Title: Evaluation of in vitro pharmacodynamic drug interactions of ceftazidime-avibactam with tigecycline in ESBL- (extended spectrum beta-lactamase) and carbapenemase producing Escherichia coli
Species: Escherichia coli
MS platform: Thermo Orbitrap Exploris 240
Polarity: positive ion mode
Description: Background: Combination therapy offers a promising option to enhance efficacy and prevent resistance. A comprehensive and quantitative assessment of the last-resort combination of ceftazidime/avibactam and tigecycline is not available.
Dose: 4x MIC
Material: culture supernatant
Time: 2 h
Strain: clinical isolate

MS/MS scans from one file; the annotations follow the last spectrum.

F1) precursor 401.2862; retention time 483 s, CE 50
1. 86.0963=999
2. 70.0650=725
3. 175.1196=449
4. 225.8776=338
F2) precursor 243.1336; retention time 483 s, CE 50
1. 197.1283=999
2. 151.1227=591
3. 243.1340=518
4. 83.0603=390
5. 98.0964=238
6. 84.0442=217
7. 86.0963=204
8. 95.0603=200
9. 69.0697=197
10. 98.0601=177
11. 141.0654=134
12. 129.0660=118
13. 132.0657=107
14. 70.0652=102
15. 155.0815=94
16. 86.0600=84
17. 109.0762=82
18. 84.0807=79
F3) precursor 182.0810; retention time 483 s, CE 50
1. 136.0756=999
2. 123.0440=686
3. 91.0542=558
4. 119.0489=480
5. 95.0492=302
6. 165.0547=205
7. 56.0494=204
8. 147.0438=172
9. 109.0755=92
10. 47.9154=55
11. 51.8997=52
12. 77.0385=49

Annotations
F1 (401.2862): [M+H]+ of C18H36N6O4: leucylisoleucylarginine, CCC(C)C(NC(=O)C(N)CC(C)C)C(=O)NC(CCCN=C(N)N)C(=O)O, or an isomer much like it.
F2 (243.1336): Ion formula C11H19N2O4+; adduct and structure open. Likely class: Carboxylic acids and derivatives. May be an in-source fragment.
F3 (182.0810): Tyrosine, C9H11NO3, [M+H]+, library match (level 2). SMILES c1(CC(N)C(=O)O)ccc(O)cc1
